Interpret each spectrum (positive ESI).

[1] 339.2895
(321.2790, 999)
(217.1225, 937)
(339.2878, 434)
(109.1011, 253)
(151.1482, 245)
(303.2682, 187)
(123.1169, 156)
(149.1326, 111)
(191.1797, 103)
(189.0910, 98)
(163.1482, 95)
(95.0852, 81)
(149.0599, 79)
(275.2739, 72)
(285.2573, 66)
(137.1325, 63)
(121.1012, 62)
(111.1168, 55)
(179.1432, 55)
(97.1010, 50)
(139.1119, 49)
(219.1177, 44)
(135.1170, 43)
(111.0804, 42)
Ion formula C21H39O3+; adduct and structure open. Estimated probability 0.99. Retention 892 s.

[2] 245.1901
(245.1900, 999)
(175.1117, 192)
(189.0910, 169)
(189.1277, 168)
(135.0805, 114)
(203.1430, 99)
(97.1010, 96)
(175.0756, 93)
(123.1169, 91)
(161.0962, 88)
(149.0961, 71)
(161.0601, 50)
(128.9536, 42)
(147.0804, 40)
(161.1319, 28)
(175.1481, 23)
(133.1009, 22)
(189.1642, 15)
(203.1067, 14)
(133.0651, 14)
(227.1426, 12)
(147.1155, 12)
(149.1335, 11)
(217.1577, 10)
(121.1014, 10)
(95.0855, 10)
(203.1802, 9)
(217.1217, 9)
Ion formula C17H25O+; adduct and structure open. Estimated probability 0.93. Retention 932 s.

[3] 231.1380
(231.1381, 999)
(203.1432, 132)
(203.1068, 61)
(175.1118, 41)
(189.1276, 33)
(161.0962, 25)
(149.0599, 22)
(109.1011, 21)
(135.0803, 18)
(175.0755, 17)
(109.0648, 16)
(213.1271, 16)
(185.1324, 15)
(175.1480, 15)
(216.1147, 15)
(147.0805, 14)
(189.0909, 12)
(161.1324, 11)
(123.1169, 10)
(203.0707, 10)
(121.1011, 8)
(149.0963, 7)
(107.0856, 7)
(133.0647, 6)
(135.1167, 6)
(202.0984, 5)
Ion formula C15H19O2+; adduct and structure open. Estimated probability 1.00. Retention 499 s.

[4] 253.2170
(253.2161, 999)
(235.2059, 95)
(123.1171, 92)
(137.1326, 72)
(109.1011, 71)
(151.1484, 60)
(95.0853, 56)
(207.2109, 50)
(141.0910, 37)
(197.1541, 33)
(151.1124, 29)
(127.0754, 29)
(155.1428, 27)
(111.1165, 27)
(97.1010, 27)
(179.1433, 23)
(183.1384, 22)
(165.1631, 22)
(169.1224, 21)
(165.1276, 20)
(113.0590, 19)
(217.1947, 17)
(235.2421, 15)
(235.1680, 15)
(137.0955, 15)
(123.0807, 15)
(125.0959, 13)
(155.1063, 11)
Ion formula C16H29O2+; adduct and structure open. Estimated probability 0.99. Retention 979 s.

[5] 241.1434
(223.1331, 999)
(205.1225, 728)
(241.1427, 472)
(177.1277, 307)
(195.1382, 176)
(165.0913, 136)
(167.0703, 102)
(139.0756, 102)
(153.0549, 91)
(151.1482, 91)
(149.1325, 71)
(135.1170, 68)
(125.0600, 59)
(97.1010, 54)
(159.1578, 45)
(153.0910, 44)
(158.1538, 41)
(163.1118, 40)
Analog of Loliolide (CC1(C)CC(O)CC2(C)OC(=O)C=C12); mass difference +44.0262, +C2H4O. Likely C13H20O4, observed as [M+H]+. The scaffold is a hypothesis. Retention 181 s.

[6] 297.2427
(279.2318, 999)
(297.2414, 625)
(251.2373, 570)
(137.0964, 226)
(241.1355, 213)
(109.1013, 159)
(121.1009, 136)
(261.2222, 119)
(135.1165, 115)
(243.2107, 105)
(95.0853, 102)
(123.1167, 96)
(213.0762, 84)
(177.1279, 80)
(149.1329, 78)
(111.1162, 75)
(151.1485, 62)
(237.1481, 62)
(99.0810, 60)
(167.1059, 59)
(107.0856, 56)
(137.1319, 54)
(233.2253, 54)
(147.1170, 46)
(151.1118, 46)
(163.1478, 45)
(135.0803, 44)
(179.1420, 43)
Ion formula C18H33O3+; adduct and structure open. Estimated probability 1.00. Retention 819 s.

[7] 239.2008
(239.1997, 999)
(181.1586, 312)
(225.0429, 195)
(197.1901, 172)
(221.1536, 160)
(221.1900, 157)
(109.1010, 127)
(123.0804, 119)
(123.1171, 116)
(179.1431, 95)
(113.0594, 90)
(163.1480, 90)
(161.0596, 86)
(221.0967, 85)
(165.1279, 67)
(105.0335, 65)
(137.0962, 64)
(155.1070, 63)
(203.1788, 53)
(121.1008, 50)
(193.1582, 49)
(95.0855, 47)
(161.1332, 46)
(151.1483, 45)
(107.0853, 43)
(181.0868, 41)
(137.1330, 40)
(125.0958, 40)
Ion C15H27O2+, likely [M+H]+ of C15H26O2; structure open. Estimated probability 0.92. Retention 537 s.

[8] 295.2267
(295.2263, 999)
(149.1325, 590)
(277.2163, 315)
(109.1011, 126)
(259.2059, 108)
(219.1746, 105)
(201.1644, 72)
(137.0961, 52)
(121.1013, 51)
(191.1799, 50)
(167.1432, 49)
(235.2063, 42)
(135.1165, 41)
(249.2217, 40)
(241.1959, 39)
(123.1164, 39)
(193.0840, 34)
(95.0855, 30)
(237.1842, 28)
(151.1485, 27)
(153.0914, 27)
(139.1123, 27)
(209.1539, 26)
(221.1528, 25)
Ion formula C18H31O3+; adduct and structure open. Estimated probability 1.00. Retention 578 s.

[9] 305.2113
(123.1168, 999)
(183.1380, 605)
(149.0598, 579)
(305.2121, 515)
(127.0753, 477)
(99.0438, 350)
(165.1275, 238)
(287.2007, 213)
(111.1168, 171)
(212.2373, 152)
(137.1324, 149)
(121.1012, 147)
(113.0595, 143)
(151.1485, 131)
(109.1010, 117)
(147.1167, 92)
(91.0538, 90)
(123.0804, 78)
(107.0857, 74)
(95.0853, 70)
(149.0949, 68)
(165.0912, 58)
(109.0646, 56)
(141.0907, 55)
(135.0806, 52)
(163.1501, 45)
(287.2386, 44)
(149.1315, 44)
Ion formula C19H29O3+; adduct and structure open. Estimated probability 0.98. Retention 923 s.

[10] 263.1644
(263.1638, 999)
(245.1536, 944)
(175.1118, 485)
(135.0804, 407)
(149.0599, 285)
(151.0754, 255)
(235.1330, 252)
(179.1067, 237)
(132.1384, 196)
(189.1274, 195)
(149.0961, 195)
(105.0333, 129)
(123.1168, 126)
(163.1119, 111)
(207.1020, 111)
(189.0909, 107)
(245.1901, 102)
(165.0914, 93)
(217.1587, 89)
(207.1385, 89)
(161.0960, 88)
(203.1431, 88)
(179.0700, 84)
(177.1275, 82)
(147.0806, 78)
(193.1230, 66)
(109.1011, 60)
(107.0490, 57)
Ion formula C16H23O3+; adduct and structure open. Estimated probability 1.00. Retention 627 s.

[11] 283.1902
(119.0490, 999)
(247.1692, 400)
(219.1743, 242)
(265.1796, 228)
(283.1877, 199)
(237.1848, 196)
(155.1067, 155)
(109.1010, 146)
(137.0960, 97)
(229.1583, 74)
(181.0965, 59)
Ion formula C16H27O4+; adduct and structure open. Estimated probability 0.99. Retention 395 s.

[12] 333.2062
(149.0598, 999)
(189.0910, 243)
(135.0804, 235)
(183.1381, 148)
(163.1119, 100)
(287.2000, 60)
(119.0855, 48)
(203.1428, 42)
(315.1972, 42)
Ion formula C20H29O4+; adduct and structure open. Estimated probability 0.99. Retention 828 s.

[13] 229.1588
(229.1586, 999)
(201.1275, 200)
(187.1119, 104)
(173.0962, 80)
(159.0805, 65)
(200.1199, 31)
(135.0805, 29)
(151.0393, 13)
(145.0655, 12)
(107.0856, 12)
Ion formula C16H21O+; adduct and structure open. Estimated probability 0.99. Retention 575 s.

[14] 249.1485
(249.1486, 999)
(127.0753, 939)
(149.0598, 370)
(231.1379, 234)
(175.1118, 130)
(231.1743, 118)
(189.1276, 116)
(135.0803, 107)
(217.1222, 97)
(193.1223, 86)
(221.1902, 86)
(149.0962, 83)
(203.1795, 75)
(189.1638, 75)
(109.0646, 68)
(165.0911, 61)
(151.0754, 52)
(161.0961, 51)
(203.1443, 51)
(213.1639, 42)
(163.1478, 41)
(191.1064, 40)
Ion formula C15H21O3+; adduct and structure open. Estimated probability 1.00. Retention 490 s.

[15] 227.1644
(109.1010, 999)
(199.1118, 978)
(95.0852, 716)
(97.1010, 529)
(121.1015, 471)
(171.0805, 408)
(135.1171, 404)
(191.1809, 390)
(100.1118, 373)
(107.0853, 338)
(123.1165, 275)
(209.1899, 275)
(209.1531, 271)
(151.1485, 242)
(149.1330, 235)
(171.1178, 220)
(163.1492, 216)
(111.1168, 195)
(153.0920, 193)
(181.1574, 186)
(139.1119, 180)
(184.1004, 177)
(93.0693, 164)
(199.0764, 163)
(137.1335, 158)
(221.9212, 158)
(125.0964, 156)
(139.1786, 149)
Ion C13H23O3+, likely [M+H]+ of C13H22O3; structure open. Estimated probability 0.90. Retention 635 s.

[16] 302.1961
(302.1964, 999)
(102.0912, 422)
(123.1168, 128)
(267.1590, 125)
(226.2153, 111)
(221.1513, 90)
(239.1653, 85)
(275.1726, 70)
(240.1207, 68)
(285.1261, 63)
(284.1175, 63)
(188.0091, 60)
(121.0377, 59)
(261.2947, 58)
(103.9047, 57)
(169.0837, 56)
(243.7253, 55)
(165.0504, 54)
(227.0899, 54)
Ion formula C15H28NO5+; adduct and structure open. Estimated probability 0.93. Retention 179 s.

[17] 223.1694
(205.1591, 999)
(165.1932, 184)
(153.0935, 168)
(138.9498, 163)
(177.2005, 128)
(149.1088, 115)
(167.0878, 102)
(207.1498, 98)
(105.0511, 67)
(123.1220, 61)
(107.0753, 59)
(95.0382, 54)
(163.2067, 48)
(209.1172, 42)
Ion formula C14H23O2+; adduct and structure open. Estimated probability 0.92. Retention 745 s.

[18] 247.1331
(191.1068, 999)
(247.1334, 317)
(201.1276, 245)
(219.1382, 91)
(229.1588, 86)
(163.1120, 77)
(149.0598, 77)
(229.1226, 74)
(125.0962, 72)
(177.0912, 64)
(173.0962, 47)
Ion formula C15H19O3+; adduct and structure open. Estimated probability 1.00. Retention 503 s.

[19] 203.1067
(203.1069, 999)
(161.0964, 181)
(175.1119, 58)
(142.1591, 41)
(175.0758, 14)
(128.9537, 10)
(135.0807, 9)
Best ion formula, uncertain: C13H15O2+. Estimated probability 0.86. Retention 705 s.

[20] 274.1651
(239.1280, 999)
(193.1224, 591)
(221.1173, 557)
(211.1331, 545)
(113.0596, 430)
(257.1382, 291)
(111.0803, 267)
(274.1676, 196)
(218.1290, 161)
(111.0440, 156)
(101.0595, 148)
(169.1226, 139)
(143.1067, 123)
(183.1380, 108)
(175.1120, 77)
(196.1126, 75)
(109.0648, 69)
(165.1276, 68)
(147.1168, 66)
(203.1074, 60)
Ion formula C13H24NO5+; adduct and structure open. Estimated probability 1.00. Retention 277 s.

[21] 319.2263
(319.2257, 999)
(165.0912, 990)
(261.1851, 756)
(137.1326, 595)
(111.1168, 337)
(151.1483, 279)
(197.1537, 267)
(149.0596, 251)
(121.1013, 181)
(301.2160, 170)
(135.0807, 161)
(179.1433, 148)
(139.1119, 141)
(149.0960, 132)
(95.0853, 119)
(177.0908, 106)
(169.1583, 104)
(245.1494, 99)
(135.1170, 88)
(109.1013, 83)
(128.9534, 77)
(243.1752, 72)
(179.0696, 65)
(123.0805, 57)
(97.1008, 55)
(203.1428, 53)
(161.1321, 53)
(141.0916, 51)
Ion formula C20H31O3+; adduct and structure open. Estimated probability 0.99. Retention 854 s.

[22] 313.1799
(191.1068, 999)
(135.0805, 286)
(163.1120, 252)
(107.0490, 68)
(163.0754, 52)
Ion formula C20H25O3+; adduct and structure open. Estimated probability 1.00. Retention 807 s.

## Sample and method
Source: Homo sapiens
Acquired on: LTQ Orbitrap Velos
Treatment: icMERS-CoV infection
Material: primary lung fibroblasts
Time: 0 h
Method: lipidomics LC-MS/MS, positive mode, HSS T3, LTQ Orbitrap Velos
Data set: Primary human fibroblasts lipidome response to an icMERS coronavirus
